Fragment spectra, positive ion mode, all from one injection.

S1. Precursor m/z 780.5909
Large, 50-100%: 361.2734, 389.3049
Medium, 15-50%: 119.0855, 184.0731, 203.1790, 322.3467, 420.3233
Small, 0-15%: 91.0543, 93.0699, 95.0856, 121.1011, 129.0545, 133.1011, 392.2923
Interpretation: The ion is C45H83NO7P+. Estimated probability 1.00. It comes off at 61.5 min.
Peak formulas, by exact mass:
91.0543 = C7H7+
93.0699 = C7H9+
95.0856 = C7H11+
119.0855 = C9H11+
121.1011 = C9H13+
129.0545 = C6H9O3+
133.1011 = C10H13+
184.0731 = C5H15NO4P+
203.1790 = C15H23+
322.3467 = C22H44N+
361.2734 = C23H37O3+
389.3049 = C25H41O3+

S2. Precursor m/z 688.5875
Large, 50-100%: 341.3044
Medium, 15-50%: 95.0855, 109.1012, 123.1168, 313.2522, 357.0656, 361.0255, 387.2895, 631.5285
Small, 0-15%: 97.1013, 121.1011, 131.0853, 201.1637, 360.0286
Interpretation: [M+NH4]+ of DG 18:0_22:5, C43H74O5 (rule-based lipid annotation). It comes off at 61.6 min.
Peak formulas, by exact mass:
95.0855 = C7H11+
97.1013 = C7H13+
109.1012 = C8H13+
121.1011 = C9H13+
123.1168 = C9H15+
131.0853 = C10H11+
201.1637 = C15H21+
313.2522 = C22H33O+
341.3044 = C21H41O3+
387.2895 = C25H39O3+
631.5285 = C40H71O5+ loss of C3H7N

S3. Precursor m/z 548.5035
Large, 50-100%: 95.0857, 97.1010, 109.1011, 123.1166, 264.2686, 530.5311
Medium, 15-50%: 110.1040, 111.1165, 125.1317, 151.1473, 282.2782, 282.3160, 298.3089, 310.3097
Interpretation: Head-group and chain ions give ceramide: Cer 18:1;O2/17:2, C35H65NO3, [M+H]+. It comes off at 61.8 min.
Peak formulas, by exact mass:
95.0857 = C7H11+
97.1010 = C7H13+
109.1011 = C8H13+
111.1165 = C8H15+
123.1166 = C9H15+
125.1317 = C9H17+
151.1473 = C11H19+
264.2686 = C18H34N+
282.2782 = C18H36NO+
282.3160 = C19H40N+
298.3089 = C19H40NO+
310.3097 = C20H40NO+

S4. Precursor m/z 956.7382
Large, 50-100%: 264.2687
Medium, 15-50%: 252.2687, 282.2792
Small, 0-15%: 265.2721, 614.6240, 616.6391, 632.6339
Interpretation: Ion C54H102NO12+, likely [M+H-H2O]+ of C54H103NO13; structure open. Class: Sphingolipids. Estimated probability 0.99. It comes off at 62.2 min.
Peak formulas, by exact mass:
252.2687 = C17H34N+
264.2687 = C18H34N+
282.2792 = C18H36NO+
614.6240 = C42H80NO+
616.6391 = C42H82NO+
632.6339 = C42H82NO2+

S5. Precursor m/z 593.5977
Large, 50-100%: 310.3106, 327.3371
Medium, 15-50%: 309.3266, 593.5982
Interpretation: Ion C38H77N2O2+, likely [M+H]+ of C38H76N2O2; structure open. Class: Fatty Acyls. Estimated probability 1.00. It comes off at 62.4 min.
Peak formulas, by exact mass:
309.3266 = C20H41N2+
310.3106 = C20H40NO+
327.3371 = C20H43N2O+
593.5982 = C38H77N2O2+ precursor
Structure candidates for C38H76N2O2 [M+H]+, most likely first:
0.52 CCCCCCCCCCCCCCCCCC(=O)NCCNC(=O)CCCCCCCCCCCCCCCCC
0.48 none of these

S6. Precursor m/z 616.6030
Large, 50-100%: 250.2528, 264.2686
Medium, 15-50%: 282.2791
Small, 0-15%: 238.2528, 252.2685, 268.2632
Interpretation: Cer 41:2;O2, C41H79NO3, [M+H-H2O]+; ceramide by its class-specific fragments. It comes off at 62.5 min.
Peak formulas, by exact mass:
238.2528 = C16H32N+
250.2528 = C17H32N+
252.2685 = C17H34N+
264.2686 = C18H34N+
268.2632 = C17H34NO+
282.2791 = C18H36NO+

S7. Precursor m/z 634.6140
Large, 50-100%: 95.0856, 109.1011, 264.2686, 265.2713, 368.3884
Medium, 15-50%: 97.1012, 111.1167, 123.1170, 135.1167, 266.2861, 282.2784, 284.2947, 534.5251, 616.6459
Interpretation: ceramide; Cer 18:1;O2/23:1; C41H79NO3; [M+H]+. It comes off at 62.5 min.
Peak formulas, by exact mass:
95.0856 = C7H11+
97.1012 = C7H13+
109.1011 = C8H13+
111.1167 = C8H15+
123.1170 = C9H15+
135.1167 = C10H15+
264.2686 = C18H34N+
282.2784 = C18H36NO+
284.2947 = C18H38NO+
368.3884 = C24H50NO+
534.5251 = C35H68NO2+

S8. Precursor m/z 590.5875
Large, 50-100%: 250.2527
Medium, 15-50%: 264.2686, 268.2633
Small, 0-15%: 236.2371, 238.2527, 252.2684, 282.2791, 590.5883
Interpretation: Lipid: Cer 39:1;O2 (C39H77NO3, [M+H-H2O]+). It comes off at 62.6 min.
Peak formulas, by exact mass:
236.2371 = C16H30N+
238.2527 = C16H32N+
250.2527 = C17H32N+
252.2684 = C17H34N+
264.2686 = C18H34N+
268.2633 = C17H34NO+
282.2791 = C18H36NO+
590.5883 = C39H76NO2+ precursor

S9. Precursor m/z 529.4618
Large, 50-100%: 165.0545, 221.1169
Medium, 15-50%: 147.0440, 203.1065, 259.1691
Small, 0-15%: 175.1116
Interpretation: The ion is C35H61O3+. Class: Fatty Acyls. Estimated probability 0.99. It comes off at 62.8 min.
Peak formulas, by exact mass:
147.0440 = C9H7O2+
165.0545 = C9H9O3+
175.1116 = C12H15O+
203.1065 = C13H15O2+
221.1169 = C13H17O3+
259.1691 = C17H23O2+

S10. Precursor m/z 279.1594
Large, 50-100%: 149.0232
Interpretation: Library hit: Dibutyl phthalate; C16H22O4; [M+H]+; CCCCOC(=O)c1ccccc1C(=O)OCCCC. Regioisomers cannot be ruled out by MS2. It comes off at 62.9 min.
Peak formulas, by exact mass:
149.0232 = C8H5O3+

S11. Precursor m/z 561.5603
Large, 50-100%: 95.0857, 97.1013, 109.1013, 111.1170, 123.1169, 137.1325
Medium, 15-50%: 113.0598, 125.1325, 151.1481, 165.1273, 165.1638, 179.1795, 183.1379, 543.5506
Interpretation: Best ion formula, uncertain: C38H73O2+. Estimated probability 0.78. It comes off at 63.1 min.
Peak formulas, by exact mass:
95.0857 = C7H11+
97.1013 = C7H13+
109.1013 = C8H13+
111.1170 = C8H15+
113.0598 = C6H9O2+
123.1169 = C9H15+
125.1325 = C9H17+
137.1325 = C10H17+
151.1481 = C11H19+
165.1273 = C11H17O+
165.1638 = C12H21+
179.1795 = C13H23+
183.1379 = C11H19O2+
543.5506 = C38H71O+ loss of H2O

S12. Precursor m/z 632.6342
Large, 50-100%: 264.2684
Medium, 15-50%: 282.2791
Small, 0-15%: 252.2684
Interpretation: Head-group and chain ions give ceramide: Cer 18:1;O2/24:0, C42H83NO3, [M+H-H2O]+. It comes off at 63.1 min.
Peak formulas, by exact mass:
252.2684 = C17H34N+
264.2684 = C18H34N+
282.2791 = C18H36NO+

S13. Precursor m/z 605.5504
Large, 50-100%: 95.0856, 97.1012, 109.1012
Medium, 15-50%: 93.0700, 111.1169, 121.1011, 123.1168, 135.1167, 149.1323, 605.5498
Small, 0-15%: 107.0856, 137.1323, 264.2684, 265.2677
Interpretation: Ion C39H73O4+, likely [M+H-H2O]+ of C39H74O5; structure open. Class: Glycerolipids. Estimated probability 0.93. It comes off at 63.2 min.
Peak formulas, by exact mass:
93.0700 = C7H9+
95.0856 = C7H11+
97.1012 = C7H13+
107.0856 = C8H11+
109.1012 = C8H13+
111.1169 = C8H15+
121.1011 = C9H13+
123.1168 = C9H15+
135.1167 = C10H15+
137.1323 = C10H17+
149.1323 = C11H17+
605.5498 = C39H73O4+ precursor

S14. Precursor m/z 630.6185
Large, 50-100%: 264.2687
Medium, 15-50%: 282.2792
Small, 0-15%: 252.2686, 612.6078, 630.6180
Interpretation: Fragments are those of a ceramide. Mass fits Cer 18:1;O2/24:1, C42H81NO3, as [M+H-H2O]+. It comes off at 63.4 min.
Peak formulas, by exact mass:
252.2686 = C17H34N+
264.2687 = C18H34N+
282.2792 = C18H36NO+
612.6078 = C42H78NO+ loss of H2O
630.6180 = C42H80NO2+ precursor

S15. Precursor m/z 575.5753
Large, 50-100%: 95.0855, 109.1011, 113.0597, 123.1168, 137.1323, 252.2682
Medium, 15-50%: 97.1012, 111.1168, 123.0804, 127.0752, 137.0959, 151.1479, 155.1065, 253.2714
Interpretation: Best ion formula, uncertain: C39H75O2+. Estimated probability 0.56. It comes off at 63.8 min.
Peak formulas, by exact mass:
95.0855 = C7H11+
97.1012 = C7H13+
109.1011 = C8H13+
111.1168 = C8H15+
113.0597 = C6H9O2+
123.0804 = C8H11O+
123.1168 = C9H15+
127.0752 = C7H11O2+
137.0959 = C9H13O+
137.1323 = C10H17+
151.1479 = C11H19+
155.1065 = C9H15O2+

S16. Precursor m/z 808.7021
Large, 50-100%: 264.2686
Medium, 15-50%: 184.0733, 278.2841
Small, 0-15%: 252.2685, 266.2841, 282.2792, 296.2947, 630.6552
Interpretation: Ion C49H94NO7+, likely [M+H-H2O]+ of C49H95NO8; structure open. Estimated probability 0.94. It comes off at 64.3 min.
Peak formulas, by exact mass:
184.0733 = C9H12O4+•
252.2685 = C17H34N+
264.2686 = C18H34N+
266.2841 = C18H36N+
278.2841 = C19H36N+
282.2792 = C18H36NO+
296.2947 = C19H38NO+
630.6552 = C43H84NO+

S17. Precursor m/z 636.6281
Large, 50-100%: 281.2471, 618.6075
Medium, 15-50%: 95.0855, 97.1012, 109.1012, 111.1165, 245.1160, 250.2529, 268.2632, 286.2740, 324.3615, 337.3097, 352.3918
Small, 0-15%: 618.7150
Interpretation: [M+H]+ of Cer 41:1;O2, C41H81NO3. Estimated probability 0.91. It comes off at 64.4 min.
Peak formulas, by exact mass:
95.0855 = C7H11+
97.1012 = C7H13+
109.1012 = C8H13+
111.1165 = C8H15+
250.2529 = C17H32N+
268.2632 = C17H34NO+
281.2471 = C18H33O2+
286.2740 = C17H36NO2+
324.3615 = C22H46N+
337.3097 = C22H41O2+
352.3918 = C24H50N+

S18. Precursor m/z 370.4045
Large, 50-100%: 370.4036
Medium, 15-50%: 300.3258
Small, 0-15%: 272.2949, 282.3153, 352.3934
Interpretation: The ion is C24H52NO+. Estimated probability 0.98. It comes off at 64.6 min.
Peak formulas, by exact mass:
272.2949 = C17H38NO+ loss of C7H14
282.3153 = C19H40N+ loss of C5H12O
300.3258 = C19H42NO+ loss of C5H10
352.3934 = C24H50N+ loss of H2O
370.4036 = C24H52NO+ precursor

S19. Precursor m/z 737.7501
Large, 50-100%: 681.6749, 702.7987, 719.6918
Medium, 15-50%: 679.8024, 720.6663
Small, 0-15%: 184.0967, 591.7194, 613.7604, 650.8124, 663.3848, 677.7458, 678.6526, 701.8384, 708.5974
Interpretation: Unknown. It comes off at 65.4 min.

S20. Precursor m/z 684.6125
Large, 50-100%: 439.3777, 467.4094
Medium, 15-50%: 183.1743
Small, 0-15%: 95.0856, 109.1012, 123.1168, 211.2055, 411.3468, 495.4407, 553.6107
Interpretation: Lipid: TG 38:0 (C41H78O6, [M+NH4]+). Only the total of carbons and double bonds is known. It comes off at 65.6 min.
Peak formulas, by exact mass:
95.0856 = C7H11+
109.1012 = C8H13+
123.1168 = C9H15+
183.1743 = C12H23O+
211.2055 = C14H27O+
411.3468 = C25H47O4+
439.3777 = C27H51O4+
467.4094 = C29H55O4+
495.4407 = C31H59O4+

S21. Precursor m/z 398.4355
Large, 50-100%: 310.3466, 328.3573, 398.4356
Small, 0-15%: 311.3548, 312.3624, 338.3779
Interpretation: The ion is C26H56NO+. Estimated probability 0.99. It comes off at 65.7 min.
Peak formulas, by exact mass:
310.3466 = C21H44N+ loss of C5H12O
312.3624 = C21H46N+ loss of C5H10O
328.3573 = C21H46NO+ loss of C5H10
338.3779 = C23H48N+ loss of C3H8O
398.4356 = C26H56NO+ precursor

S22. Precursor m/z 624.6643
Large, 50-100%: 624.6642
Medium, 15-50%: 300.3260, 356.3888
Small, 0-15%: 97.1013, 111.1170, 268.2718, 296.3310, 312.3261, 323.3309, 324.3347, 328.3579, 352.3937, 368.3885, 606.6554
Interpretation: Formula only (level 4): C41H85NO2, [M+H]+. It comes off at 65.7 min.
Peak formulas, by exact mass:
97.1013 = C7H13+
111.1170 = C8H15+
296.3310 = C20H42N+
300.3260 = C19H42NO+
312.3261 = C20H42NO+
323.3309 = C22H43O+
328.3579 = C21H46NO+
352.3937 = C24H50N+
356.3888 = C23H50NO+
368.3885 = C24H50NO+
606.6554 = C41H84NO+ loss of H2O
624.6642 = C41H86NO2+ precursor

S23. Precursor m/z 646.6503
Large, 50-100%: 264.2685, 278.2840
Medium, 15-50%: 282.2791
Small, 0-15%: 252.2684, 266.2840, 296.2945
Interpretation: [M+H-H2O]+ of Cer 43:1;O2, C43H85NO3 (rule-based lipid annotation). It comes off at 66.1 min.
Peak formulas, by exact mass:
252.2684 = C17H34N+
264.2685 = C18H34N+
266.2840 = C18H36N+
278.2840 = C19H36N+
282.2791 = C18H36NO+
296.2945 = C19H38NO+

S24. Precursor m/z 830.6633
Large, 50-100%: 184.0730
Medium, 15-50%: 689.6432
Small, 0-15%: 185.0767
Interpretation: The ion is C47H93NO8P+. Class: Glycerophospholipids. Estimated probability 0.97. It comes off at 66.1 min.
Peak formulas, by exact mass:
184.0730 = C5H15NO4P+
689.6432 = C45H85O4+

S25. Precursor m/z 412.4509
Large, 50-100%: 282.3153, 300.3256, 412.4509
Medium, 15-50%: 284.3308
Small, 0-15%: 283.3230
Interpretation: Ion C27H58NO+, likely [M]+ of C27H58NO; structure open. Class: Organonitrogen compounds. Estimated probability 0.92. It comes off at 66.2 min.
Peak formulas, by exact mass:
282.3153 = C19H40N+
284.3308 = C19H42N+
300.3256 = C19H42NO+
412.4509 = C27H58NO+ precursor

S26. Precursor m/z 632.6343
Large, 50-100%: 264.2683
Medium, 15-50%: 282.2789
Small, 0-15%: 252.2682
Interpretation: Lipid: Cer 18:1;O2/24:0 (C42H83NO3, [M+H-H2O]+). It comes off at 66.4 min.
Peak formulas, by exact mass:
252.2682 = C17H34N+
264.2683 = C18H34N+
282.2789 = C18H36NO+

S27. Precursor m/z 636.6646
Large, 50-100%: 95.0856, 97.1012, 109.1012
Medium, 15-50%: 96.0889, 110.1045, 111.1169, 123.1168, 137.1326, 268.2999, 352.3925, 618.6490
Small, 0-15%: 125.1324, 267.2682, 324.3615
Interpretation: The ion is C42H86NO2+. Estimated probability 0.93. It comes off at 66.4 min.
Peak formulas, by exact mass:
95.0856 = C7H11+
97.1012 = C7H13+
109.1012 = C8H13+
111.1169 = C8H15+
123.1168 = C9H15+
125.1324 = C9H17+
137.1326 = C10H17+
267.2682 = C18H35O+
268.2999 = C18H38N+
324.3615 = C22H46N+
352.3925 = C24H50N+

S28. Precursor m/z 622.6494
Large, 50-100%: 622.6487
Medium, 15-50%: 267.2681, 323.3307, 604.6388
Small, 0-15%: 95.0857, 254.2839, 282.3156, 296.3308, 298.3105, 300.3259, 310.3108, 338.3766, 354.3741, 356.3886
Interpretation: Ion C41H84NO2+, likely [M+H]+ of C41H83NO2; structure open. Estimated probability 0.85. It comes off at 66.5 min.
Peak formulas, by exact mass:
95.0857 = C7H11+
254.2839 = C17H36N+
267.2681 = C18H35O+
282.3156 = C19H40N+
296.3308 = C20H42N+
298.3105 = C19H40NO+
300.3259 = C19H42NO+
310.3108 = C20H40NO+
323.3307 = C22H43O+
338.3766 = C23H48N+
354.3741 = C23H48NO+
356.3886 = C23H50NO+
604.6388 = C41H82NO+ loss of H2O
622.6487 = C41H84NO2+ precursor

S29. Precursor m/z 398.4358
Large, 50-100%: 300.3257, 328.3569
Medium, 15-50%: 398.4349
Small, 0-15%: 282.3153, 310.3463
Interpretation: The ion is C26H56NO+. Estimated probability 0.99. It comes off at 66.8 min.
Peak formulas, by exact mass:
282.3153 = C19H40N+
300.3257 = C19H42NO+ loss of C7H14
310.3463 = C21H44N+ loss of C5H12O
328.3569 = C21H46NO+ loss of C5H10
398.4349 = C26H56NO+ precursor

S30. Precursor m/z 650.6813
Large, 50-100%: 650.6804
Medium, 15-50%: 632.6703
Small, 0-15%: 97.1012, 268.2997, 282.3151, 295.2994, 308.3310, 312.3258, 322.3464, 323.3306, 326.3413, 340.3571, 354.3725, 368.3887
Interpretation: Best ion formula, uncertain: C43H88NO2+. Estimated probability 0.61. It comes off at 67.4 min.
Peak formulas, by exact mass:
97.1012 = C7H13+
268.2997 = C18H38N+
282.3151 = C19H40N+
295.2994 = C20H39O+
308.3310 = C21H42N+
312.3258 = C20H42NO+
322.3464 = C22H44N+
323.3306 = C22H43O+
326.3413 = C21H44NO+
340.3571 = C22H46NO+
354.3725 = C23H48NO+
368.3887 = C24H50NO+
632.6703 = C43H86NO+ loss of H2O
650.6804 = C43H88NO2+ precursor

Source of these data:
Organism or sample type: Homo sapiens
Mass spectrometer: LTQ Orbitrap Velos
Study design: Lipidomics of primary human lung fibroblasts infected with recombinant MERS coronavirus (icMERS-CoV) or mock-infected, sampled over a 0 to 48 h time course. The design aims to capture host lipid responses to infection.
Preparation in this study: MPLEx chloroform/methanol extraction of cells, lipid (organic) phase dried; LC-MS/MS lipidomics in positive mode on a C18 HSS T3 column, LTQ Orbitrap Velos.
This injection: material: primary lung fibroblasts; treatment: mock infection (control); time: 36 h; method: lipidomics LC-MS/MS, HSST3 column, positive mode
Data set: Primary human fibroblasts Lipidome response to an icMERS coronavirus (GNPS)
